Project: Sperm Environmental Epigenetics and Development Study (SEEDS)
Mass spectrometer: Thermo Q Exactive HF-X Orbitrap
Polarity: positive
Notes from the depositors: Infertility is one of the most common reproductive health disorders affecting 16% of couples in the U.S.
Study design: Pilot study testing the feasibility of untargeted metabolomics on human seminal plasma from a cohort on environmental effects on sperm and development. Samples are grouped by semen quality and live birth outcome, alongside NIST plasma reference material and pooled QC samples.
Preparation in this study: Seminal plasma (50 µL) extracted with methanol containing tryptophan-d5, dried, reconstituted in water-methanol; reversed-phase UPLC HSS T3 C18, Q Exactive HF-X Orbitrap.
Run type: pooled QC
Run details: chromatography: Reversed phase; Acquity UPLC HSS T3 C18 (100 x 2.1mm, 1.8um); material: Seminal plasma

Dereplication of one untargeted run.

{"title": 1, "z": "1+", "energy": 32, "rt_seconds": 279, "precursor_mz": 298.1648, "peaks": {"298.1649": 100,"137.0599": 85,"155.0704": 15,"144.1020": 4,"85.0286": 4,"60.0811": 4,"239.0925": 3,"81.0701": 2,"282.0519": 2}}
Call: The ion is C15H24NO5+. (p = 0.99).
Peak formulas, by exact mass: m/z 60.0811 C3H10N+; m/z 85.0286 C4H5O2+; m/z 137.0599 C8H9O2+ (C7H15NO3 lost); m/z 144.1020 C7H14NO2+ (C8H10O3 lost); m/z 155.0704 C8H11O3+ (C7H13NO2 lost); m/z 298.1649 C15H24NO5+ (precursor)

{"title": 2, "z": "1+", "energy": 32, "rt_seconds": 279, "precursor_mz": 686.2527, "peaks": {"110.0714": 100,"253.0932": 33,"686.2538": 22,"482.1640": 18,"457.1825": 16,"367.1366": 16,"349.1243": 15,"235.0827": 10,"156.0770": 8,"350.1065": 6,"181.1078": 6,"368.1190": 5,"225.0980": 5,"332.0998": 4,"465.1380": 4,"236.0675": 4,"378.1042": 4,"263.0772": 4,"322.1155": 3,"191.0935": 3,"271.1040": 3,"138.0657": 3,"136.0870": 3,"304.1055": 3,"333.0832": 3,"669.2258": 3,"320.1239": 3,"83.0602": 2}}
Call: Ion C29H36N9O11+, likely [M+H]+ of C29H35N9O11; structure open. Class: Polypeptides. (p = 0.99).
Structure candidates for C29H35N9O11 [M+H]+, most likely first: NC(=O)CC(N)C(=O)NC(CC(=O)O)C(=O)NC(Cc1cnc[nH]1)C(=O)NC(CC(=O)O)C(=O)NC(Cc1c[nH]c2ccccc12)C(=O)O (in silico), p=0.11; something else, p=0.89
Peak formulas, by exact mass: m/z 110.0714 C5H8N3+; m/z 156.0770 C6H10N3O2+; m/z 235.0827 C10H11N4O3+; m/z 253.0932 C10H13N4O4+; m/z 349.1243 C13H21N2O9+; m/z 350.1065 C9H16N7O8+; m/z 367.1366 C14H19N6O6+; m/z 482.1640 C18H24N7O9+; m/z 686.2538 C29H36N9O11+ (precursor)

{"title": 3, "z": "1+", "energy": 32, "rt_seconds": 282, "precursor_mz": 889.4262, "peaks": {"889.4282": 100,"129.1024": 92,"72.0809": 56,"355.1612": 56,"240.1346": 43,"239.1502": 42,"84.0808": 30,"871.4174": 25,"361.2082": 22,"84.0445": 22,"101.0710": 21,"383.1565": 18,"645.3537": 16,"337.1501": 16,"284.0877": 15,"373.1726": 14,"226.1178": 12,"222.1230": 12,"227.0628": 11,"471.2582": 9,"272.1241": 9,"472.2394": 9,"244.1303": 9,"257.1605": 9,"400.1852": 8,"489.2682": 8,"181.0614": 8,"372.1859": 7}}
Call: Ion C36H61N10O16+, likely [M+H]+ of C36H60N10O16; structure open. Class: Carboxylic acids and derivatives. (p = 0.98).
Peak formulas, by exact mass: m/z 72.0809 C4H10N+; m/z 84.0445 C4H6NO+; m/z 84.0808 C5H10N+; m/z 101.0710 C4H9N2O+; m/z 129.1024 C6H13N2O+; m/z 181.0614 C8H9N2O3+; m/z 222.1230 C11H16N3O2+; m/z 226.1178 C8H14N6O2+•; m/z 227.0628 C4H11N4O7+; m/z 239.1502 C11H19N4O2+; m/z 240.1346 C11H18N3O3+; m/z 257.1605 C11H21N4O3+; m/z 272.1241 C11H18N3O5+; m/z 284.0877 C11H14N3O6+; m/z 361.2082 C15H29N4O6+; m/z 372.1859 C14H30NO10+; m/z 400.1852 C17H22N9O3+; m/z 871.4174 C36H59N10O15+ (H2O lost); m/z 889.4282 C36H61N10O16+ (precursor)

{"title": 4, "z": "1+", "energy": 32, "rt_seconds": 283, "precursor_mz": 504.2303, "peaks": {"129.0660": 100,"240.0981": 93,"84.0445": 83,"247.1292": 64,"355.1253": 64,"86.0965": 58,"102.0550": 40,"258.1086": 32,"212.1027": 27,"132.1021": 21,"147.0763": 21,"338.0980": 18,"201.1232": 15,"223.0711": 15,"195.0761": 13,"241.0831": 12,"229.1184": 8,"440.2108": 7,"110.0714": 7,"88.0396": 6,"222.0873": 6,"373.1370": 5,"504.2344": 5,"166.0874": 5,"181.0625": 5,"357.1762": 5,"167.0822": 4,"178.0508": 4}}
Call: Ion C20H34N5O10+, likely [M+H]+ of C20H33N5O10; structure open. (p = 0.99).
Peak formulas, by exact mass: m/z 84.0445 C4H6NO+; m/z 86.0965 C5H12N+; m/z 88.0396 C3H6NO2+; m/z 102.0550 C4H8NO2+; m/z 110.0714 C5H8N3+; m/z 129.0660 C5H9N2O2+; m/z 132.1021 C6H14NO2+; m/z 147.0763 C5H11N2O3+; m/z 166.0874 C9H12NO2+; m/z 167.0822 C8H11N2O2+; m/z 178.0508 C9H8NO3+; m/z 195.0761 C9H11N2O3+; m/z 201.1232 C9H17N2O3+; m/z 212.1027 C9H14N3O3+; m/z 222.0873 C10H12N3O3+; m/z 223.0711 C10H11N2O4+; m/z 229.1184 C10H17N2O4+; m/z 240.0981 C10H14N3O4+; m/z 247.1292 C10H19N2O5+; m/z 258.1086 C10H16N3O5+; m/z 355.1253 C14H19N4O7+ (C6H15NO3 lost); m/z 504.2344 C20H34N5O10+ (precursor)

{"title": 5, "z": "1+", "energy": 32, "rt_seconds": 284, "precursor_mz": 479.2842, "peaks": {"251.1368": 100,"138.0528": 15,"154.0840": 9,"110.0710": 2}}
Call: The ion is C22H40N4NaO6+. Class: Carboxylic acids and derivatives. (p = 0.97).
Peak formulas, by exact mass: m/z 138.0528 C5H9NNaO2+; m/z 154.0840 C6H13NNaO2+; m/z 251.1368 C11H20N2NaO3+

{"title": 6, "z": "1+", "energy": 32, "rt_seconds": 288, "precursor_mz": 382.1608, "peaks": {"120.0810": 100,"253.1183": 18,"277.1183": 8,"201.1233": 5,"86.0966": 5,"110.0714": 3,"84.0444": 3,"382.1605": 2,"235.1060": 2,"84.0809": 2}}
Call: Ion C17H24N3O7+, likely [M+H]+ of C17H23N3O7; structure open. Class: Carboxylic acids and derivatives. (p = 1.00).
Structure candidates for C17H23N3O7 [M+H]+, most likely first: NC(CCC(=O)NC(Cc1ccccc1)C(=O)NC(CO)C(=O)O)C(=O)O (in silico), p=0.22; something else, p=0.78
Peak formulas, by exact mass: m/z 86.0966 C5H12N+; m/z 120.0810 C8H10N+; m/z 201.1233 C9H17N2O3+ (C8H7NO4 lost); m/z 253.1183 C12H17N2O4+ (C5H7NO3 lost); m/z 277.1183 C14H17N2O4+ (C3H7NO3 lost); m/z 382.1605 C17H24N3O7+ (precursor)

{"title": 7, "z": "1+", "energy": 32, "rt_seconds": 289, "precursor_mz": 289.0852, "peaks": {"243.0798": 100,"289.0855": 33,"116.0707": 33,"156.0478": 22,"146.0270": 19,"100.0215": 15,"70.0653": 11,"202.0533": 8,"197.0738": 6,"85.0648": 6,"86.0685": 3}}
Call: Ion C11H17N2O5S+, likely [M+H]+ of C11H16N2O5S; structure open. Class: Carboxylic acids and derivatives. (p = 0.99).
Structure candidates for C11H16N2O5S [M+H]+, most likely first: CC1(C(=O)O)NC(C(=O)N2CCCC2C(=O)O)CS1 (in silico), p=0.06; O=C(O)C1CSCC(C(=O)N2CCCC2C(=O)O)N1 (in silico), p=0.05; something else, p=0.89
Peak formulas, by exact mass: m/z 70.0653 C4H8N+; m/z 85.0648 C5H9O+; m/z 100.0215 C4H6NS+ (C7H11NO5 lost); m/z 116.0707 C5H10NO2+ (C6H7NO3S lost); m/z 146.0270 C5H8NO2S+ (C6H9NO3 lost); m/z 156.0478 C7H10NOS+ (C4H7NO4 lost); m/z 197.0738 C9H13N2OS+ (C2H4O4 lost); m/z 202.0533 C8H12NO3S+ (C3H5NO2 lost); m/z 243.0798 C10H15N2O3S+ (CH2O2 lost); m/z 289.0855 C11H17N2O5S+ (precursor)

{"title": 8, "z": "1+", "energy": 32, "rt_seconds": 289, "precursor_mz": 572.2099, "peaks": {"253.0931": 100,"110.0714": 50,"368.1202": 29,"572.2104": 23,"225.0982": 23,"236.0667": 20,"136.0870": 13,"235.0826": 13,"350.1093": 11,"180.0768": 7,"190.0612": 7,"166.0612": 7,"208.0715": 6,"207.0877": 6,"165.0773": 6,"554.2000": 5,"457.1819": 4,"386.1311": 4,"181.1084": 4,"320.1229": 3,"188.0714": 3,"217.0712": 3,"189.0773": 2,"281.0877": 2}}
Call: Ion C25H30N7O9+, likely [M+H]+ of C25H29N7O9; structure open. Class: Polypeptides. (p = 1.00).
Structure candidates for C25H29N7O9 [M+H]+, most likely first: NC(CC(=O)O)C(=O)NC(Cc1cnc[nH]1)C(=O)NC(CC(=O)O)C(=O)NC(Cc1c[nH]c2ccccc12)C(=O)O (in silico), p=0.22; something else, p=0.78
Peak formulas, by exact mass: m/z 110.0714 C5H8N3+; m/z 136.0870 C7H10N3+; m/z 165.0773 C7H9N4O+; m/z 166.0612 C7H8N3O2+; m/z 180.0768 C8H10N3O2+; m/z 190.0612 C9H8N3O2+; m/z 207.0877 C9H11N4O2+; m/z 208.0715 C9H10N3O3+; m/z 225.0982 C9H13N4O3+; m/z 235.0826 C10H11N4O3+; m/z 236.0667 C10H10N3O4+; m/z 253.0931 C10H13N4O4+; m/z 350.1093 C14H16N5O6+; m/z 368.1202 C14H18N5O7+; m/z 386.1311 C14H20N5O8+ (C11H10N2O lost); m/z 457.1819 C21H25N6O6+ (C4H5NO3 lost); m/z 554.2000 C25H28N7O8+ (H2O lost); m/z 572.2104 C25H30N7O9+ (precursor)

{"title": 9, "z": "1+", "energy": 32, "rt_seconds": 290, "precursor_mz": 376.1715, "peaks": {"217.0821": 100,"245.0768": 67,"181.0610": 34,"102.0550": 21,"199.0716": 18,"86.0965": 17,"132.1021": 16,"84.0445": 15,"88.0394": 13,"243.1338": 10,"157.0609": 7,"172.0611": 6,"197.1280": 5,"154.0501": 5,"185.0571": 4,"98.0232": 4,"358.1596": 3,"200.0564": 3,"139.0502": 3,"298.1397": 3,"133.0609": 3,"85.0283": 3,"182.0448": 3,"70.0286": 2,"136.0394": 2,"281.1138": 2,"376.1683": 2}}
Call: Ion C15H26N3O8+, likely [M+H]+ of C15H25N3O8; structure open. Class: Polypeptides. (p = 0.99).
Structure candidates for C15H25N3O8 [M+H]+, most likely first: Asp-Glu-Leu, CC(C)CC(NC(=O)C(CCC(=O)O)NC(=O)C(N)CC(=O)O)C(=O)O, p=0.10; Asp-Glu-Ile, CCC(C)C(NC(=O)C(CCC(=O)O)NC(=O)C(N)CC(=O)O)C(=O)O, p=0.07; Glu-Asp-Ile, CCC(C)C(NC(=O)C(CC(=O)O)NC(=O)C(N)CCC(=O)O)C(=O)O, p=0.04; something else, p=0.79
Peak formulas, by exact mass: m/z 84.0445 C4H6NO+; m/z 86.0965 C5H12N+; m/z 88.0394 C3H6NO2+; m/z 102.0550 C4H8NO2+; m/z 132.1021 C6H14NO2+; m/z 154.0501 C7H8NO3+; m/z 157.0609 C6H9N2O3+; m/z 172.0611 C7H10NO4+; m/z 181.0610 C8H9N2O3+ (C7H17NO5 lost); m/z 197.1280 C10H17N2O2+ (C5H9NO6 lost); m/z 199.0716 C8H11N2O4+ (C7H15NO4 lost); m/z 217.0821 C8H13N2O5+ (C7H13NO3 lost); m/z 243.1338 C11H19N2O4+ (C4H7NO4 lost); m/z 245.0768 C9H13N2O6+ (C6H13NO2 lost); m/z 376.1683 C15H26N3O8+ (precursor)

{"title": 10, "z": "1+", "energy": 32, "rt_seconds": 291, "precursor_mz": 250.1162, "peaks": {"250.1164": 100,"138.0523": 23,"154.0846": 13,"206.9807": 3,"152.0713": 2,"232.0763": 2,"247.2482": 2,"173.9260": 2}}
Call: The ion is C10H17N3NaO3+. Class: Carboxylic acids and derivatives. This ion alone may not settle the call. (p = 0.94).
Peak formulas, by exact mass: m/z 138.0523 C5H9NNaO2+ (C5H8N2O lost); m/z 152.0713 C8H10NO2+ (C2H7N2NaO lost); m/z 154.0846 C6H13NNaO2+ (C4H4N2O lost); m/z 250.1164 C10H17N3NaO3+ (precursor)

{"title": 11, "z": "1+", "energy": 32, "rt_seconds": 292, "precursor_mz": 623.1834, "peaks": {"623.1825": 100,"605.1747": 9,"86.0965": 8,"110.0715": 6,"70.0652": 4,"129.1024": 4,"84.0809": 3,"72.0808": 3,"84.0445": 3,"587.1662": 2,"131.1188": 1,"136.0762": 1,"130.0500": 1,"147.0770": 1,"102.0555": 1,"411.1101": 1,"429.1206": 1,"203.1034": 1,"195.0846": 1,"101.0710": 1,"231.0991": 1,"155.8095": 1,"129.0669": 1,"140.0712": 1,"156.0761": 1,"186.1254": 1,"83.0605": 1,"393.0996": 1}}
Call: C24H28FN8O11+ fits the precursor and fragments; [M+H]+ of C24H27FN8O11. Structure not assigned.
Peak formulas, by exact mass: m/z 70.0652 C4H8N+; m/z 72.0808 C4H10N+; m/z 83.0605 C4H7N2+; m/z 84.0445 C4H6NO+; m/z 84.0809 C5H10N+; m/z 86.0965 C5H12N+; m/z 101.0710 C4H9N2O+; m/z 102.0555 C4H8NO2+; m/z 110.0715 C5H8N3+; m/z 129.0669 C5H9N2O2+; m/z 129.1024 C6H13N2O+; m/z 130.0500 C5H8NO3+; m/z 131.1188 C6H15N2O+; m/z 147.0770 C5H11N2O3+; m/z 156.0761 C6H10N3O2+; m/z 587.1662 C24H24FN8O9+ (2 H2O lost); m/z 605.1747 C24H26FN8O10+ (H2O lost); m/z 623.1825 C24H28FN8O11+ (precursor)

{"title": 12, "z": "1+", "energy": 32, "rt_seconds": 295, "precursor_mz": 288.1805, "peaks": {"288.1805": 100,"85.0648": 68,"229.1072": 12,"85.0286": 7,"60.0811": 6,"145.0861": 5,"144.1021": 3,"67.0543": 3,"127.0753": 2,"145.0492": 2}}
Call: The ion is C14H26NO5+. (p = 1.00).
Peak formulas, by exact mass: m/z 60.0811 C3H10N+; m/z 85.0286 C4H5O2+; m/z 85.0648 C5H9O+; m/z 144.1021 C7H14NO2+ (C7H12O3 lost); m/z 145.0861 C7H13O3+ (C7H13NO2 lost); m/z 229.1072 C11H17O5+ (C3H9N lost); m/z 288.1805 C14H26NO5+ (precursor)

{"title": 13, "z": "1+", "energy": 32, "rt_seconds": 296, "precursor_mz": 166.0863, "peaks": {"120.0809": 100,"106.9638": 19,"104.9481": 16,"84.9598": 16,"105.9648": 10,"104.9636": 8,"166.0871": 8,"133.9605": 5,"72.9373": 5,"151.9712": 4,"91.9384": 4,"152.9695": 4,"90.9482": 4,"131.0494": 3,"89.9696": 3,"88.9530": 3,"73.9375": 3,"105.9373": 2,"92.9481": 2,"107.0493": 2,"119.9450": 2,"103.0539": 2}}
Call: The ion is C9H12NO2+. May be an in-source fragment. (p = 1.00).
Peak formulas, by exact mass: m/z 120.0809 C8H10N+ (CH2O2 lost); m/z 166.0871 C9H12NO2+ (precursor)

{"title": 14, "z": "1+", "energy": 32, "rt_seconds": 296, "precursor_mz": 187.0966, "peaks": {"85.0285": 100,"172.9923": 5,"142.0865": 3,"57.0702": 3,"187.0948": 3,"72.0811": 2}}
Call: The ion is C9H15O4+. (p = 0.94).
Structure candidates for C9H14O4 [M+H]+, most likely first: (5-oxooxolan-3-yl) 3-methylbutanoate, CC(C)CC(=O)OC1COC(=O)C1, p=0.18; (5-oxooxolan-3-yl) 2-methylbutanoate, CCC(C)C(=O)OC1COC(=O)C1, p=0.04; (5-oxooxolan-3-yl) pentanoate, CCCCC(=O)OC1COC(=O)C1, p=0.03; something else, p=0.75
Peak formulas, by exact mass: m/z 85.0285 C4H5O2+ (C5H10O2 lost); m/z 187.0948 C9H15O4+ (precursor)

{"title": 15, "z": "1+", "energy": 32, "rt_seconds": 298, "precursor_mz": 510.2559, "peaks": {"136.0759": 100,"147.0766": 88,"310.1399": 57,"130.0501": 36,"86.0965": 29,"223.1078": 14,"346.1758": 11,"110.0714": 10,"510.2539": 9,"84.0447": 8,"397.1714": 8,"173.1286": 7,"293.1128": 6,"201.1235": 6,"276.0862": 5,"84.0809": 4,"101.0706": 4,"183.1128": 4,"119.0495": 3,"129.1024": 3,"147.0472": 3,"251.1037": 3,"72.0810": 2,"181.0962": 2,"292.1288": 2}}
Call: Ion C23H36N5O8+, likely [M+H]+ of C23H35N5O8; structure open. (p = 1.00).
Structure candidates for C23H35N5O8 [M+H]+, most likely first: CCC(C)C(N)C(=O)NC(CO)C(=O)NC(Cc1ccc(O)cc1)C(=O)NC(CCC(N)=O)C(=O)O (in silico), p=0.13; something else, p=0.87
Peak formulas, by exact mass: m/z 84.0447 C4H6NO+; m/z 84.0809 C5H10N+; m/z 86.0965 C5H12N+; m/z 110.0714 C5H8N3+; m/z 130.0501 C5H8NO3+; m/z 136.0759 C8H10NO+; m/z 147.0766 C5H11N2O3+; m/z 173.1286 C8H17N2O2+; m/z 201.1235 C9H17N2O3+; m/z 223.1078 C11H15N2O3+; m/z 276.0862 C14H14NO5+; m/z 293.1128 C14H17N2O5+; m/z 310.1399 C14H20N3O5+; m/z 346.1758 C18H24N3O4+ (C5H12N2O4 lost); m/z 397.1714 C17H25N4O7+ (C6H11NO lost); m/z 510.2539 C23H36N5O8+ (precursor)

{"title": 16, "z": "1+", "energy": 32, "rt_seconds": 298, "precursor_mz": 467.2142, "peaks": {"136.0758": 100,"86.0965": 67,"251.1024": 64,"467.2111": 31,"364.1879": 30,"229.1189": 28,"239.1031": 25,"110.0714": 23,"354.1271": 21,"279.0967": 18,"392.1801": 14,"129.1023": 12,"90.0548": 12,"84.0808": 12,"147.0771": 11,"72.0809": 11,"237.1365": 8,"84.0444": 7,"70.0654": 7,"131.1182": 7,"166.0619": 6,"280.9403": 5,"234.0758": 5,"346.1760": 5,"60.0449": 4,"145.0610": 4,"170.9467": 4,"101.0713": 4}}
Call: Ion C21H31N4O8+, likely [M+H]+ of C21H30N4O8; structure open. (p = 1.00).
Peak formulas, by exact mass: m/z 60.0449 C2H6NO+; m/z 70.0654 C4H8N+; m/z 72.0809 C4H10N+; m/z 84.0444 C4H6NO+; m/z 84.0808 C5H10N+; m/z 86.0965 C5H12N+; m/z 90.0548 C3H8NO2+; m/z 110.0714 C5H8N3+; m/z 129.1023 C6H13N2O+; m/z 131.1182 C6H15N2O+; m/z 136.0758 C8H10NO+; m/z 147.0771 C5H11N2O3+; m/z 166.0619 C7H8N3O2+; m/z 229.1189 C10H17N2O4+; m/z 234.0758 C12H12NO4+; m/z 239.1031 C11H15N2O4+; m/z 251.1024 C12H15N2O4+; m/z 279.0967 C13H15N2O5+ (C8H16N2O3 lost); m/z 346.1760 C18H24N3O4+ (C3H7NO4 lost); m/z 364.1879 C18H26N3O5+ (C3H5NO3 lost); m/z 467.2111 C21H31N4O8+ (precursor)

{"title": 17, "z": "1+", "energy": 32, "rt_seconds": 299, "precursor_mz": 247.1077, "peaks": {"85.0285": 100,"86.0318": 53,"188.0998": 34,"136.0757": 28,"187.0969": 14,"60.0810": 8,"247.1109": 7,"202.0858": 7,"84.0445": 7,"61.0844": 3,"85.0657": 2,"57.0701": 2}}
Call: The ion is C13H15N2O3+. Class: Carboxylic acids and derivatives. (p = 0.96).
Structure candidates, most likely first: Phenylacetylglutamine, NC(=O)CCC(NC(=O)Cc1ccccc1)C(=O)O as [M+H-H2O]+, p=0.30; Antineoplaston A10, O=C1CCC(NC(=O)Cc2ccccc2)C(=O)N1 as [M+H]+, p=0.30; O=C1CCC(NC(=O)C2=CC=CCC=C2)C(=O)N1 as [M+H]+, p=0.04; something else, p=0.36
Peak formulas, by exact mass: m/z 60.0810 C3H10N+ (C10H5NO3 lost); m/z 84.0445 C4H6NO+ (C9H9NO2 lost); m/z 85.0285 C4H5O2+ (C9H10N2O lost); m/z 136.0757 C8H10NO+ (C5H5NO2 lost); m/z 202.0858 C12H12NO2+ (CH3NO lost); m/z 247.1109 C13H15N2O3+ (precursor)

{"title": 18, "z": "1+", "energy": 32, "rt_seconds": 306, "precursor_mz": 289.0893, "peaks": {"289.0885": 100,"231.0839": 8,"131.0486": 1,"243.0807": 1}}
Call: The ion is C10H18NaO8+. (p = 0.94).
Peak formulas, by exact mass: m/z 131.0486 C9H7O+ (CH11NaO7 lost); m/z 231.0839 C8H16NaO6+ (C2H2O2 lost); m/z 289.0885 C10H18NaO8+ (precursor)

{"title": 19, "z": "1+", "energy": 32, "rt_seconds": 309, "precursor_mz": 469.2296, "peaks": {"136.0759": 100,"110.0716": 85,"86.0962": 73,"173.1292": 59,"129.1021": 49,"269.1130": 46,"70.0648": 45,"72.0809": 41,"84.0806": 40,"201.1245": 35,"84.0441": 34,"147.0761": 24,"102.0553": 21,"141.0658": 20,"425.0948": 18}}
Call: Ion C21H33N4O8+, likely [M+H]+ of C21H32N4O8; structure open. (p = 0.97).
Peak formulas, by exact mass: m/z 70.0648 C4H8N+; m/z 72.0809 C4H10N+; m/z 84.0441 C4H6NO+; m/z 84.0806 C5H10N+; m/z 86.0962 C5H12N+; m/z 102.0553 C4H8NO2+; m/z 110.0716 C5H8N3+; m/z 129.1021 C6H13N2O+; m/z 136.0759 C8H10NO+; m/z 141.0658 C6H9N2O2+; m/z 147.0761 C5H11N2O3+; m/z 173.1292 C8H17N2O2+; m/z 201.1245 C9H17N2O3+; m/z 269.1130 C12H17N2O5+

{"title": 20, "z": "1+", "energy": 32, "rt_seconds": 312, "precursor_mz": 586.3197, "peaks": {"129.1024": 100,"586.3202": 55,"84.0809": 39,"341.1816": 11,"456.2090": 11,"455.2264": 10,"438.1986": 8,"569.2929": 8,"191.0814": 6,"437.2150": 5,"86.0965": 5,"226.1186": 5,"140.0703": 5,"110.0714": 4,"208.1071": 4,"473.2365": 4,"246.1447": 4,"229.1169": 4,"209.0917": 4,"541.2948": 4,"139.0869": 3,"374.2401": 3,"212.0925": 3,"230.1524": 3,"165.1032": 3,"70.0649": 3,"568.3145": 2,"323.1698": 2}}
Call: Ion C25H44N7O9+, likely [M+H]+ of C25H43N7O9; structure open. (p = 0.98).
Peak formulas, by exact mass: m/z 84.0809 C5H10N+; m/z 86.0965 C5H12N+; m/z 110.0714 C5H8N3+; m/z 129.1024 C6H13N2O+; m/z 140.0703 C7H10NO2+; m/z 191.0814 C10H11N2O2+; m/z 226.1186 C10H16N3O3+; m/z 246.1447 C10H20N3O4+; m/z 437.2150 C19H29N6O6+ (C6H15NO3 lost); m/z 438.1986 C19H28N5O7+ (C6H16N2O2 lost); m/z 456.2090 C19H30N5O8+ (C6H14N2O lost); m/z 473.2365 C19H33N6O8+ (C6H11NO lost); m/z 569.2929 C25H41N6O9+ (NH3 lost); m/z 586.3202 C25H44N7O9+ (precursor)

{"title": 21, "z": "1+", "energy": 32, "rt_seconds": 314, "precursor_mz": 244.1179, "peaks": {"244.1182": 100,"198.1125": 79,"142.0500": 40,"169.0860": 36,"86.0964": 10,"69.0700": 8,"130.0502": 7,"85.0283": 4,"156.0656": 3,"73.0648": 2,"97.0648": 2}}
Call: The ion is C11H18NO5+. Class: Carboxylic acids and derivatives. (p = 1.00).
Peak formulas, by exact mass: m/z 69.0700 C5H9+ (C6H9NO5 lost); m/z 85.0283 C4H5O2+ (C7H13NO3 lost); m/z 86.0964 C5H12N+ (C6H6O5 lost); m/z 130.0502 C5H8NO3+ (C6H10O2 lost); m/z 142.0500 C6H8NO3+ (C5H10O2 lost); m/z 169.0860 C9H13O3+ (C2H5NO2 lost); m/z 198.1125 C10H16NO3+ (CH2O2 lost); m/z 244.1182 C11H18NO5+ (precursor)

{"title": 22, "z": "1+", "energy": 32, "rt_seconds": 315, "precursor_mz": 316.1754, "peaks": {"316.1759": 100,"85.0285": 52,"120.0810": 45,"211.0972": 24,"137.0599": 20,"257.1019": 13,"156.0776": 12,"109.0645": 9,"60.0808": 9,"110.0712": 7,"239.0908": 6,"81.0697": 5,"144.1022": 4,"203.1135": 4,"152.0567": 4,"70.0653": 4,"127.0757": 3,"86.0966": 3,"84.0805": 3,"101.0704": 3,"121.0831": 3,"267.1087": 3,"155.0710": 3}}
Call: Fragments are those of a acylcarnitine. Mass fits CAR 8:2;O2, C15H25NO6, as [M+H]+.
Peak formulas, by exact mass: m/z 60.0808 C3H10N+; m/z 70.0653 C4H8N+; m/z 81.0697 C6H9+; m/z 84.0805 C5H10N+; m/z 85.0285 C4H5O2+; m/z 86.0966 C5H12N+; m/z 109.0645 C7H9O+; m/z 120.0810 C8H10N+ (C7H16O6 lost); m/z 127.0757 C7H11O2+ (C8H15NO4 lost); m/z 137.0599 C8H9O2+ (C7H17NO4 lost); m/z 144.1022 C7H14NO2+ (C8H12O4 lost); m/z 155.0710 C8H11O3+ (C7H15NO3 lost); m/z 211.0972 C11H15O4+ (C4H11NO2 lost); m/z 239.0908 C12H15O5+ (C3H11NO lost); m/z 257.1019 C12H17O6+ (C3H9N lost); m/z 316.1759 C15H26NO6+ (precursor)
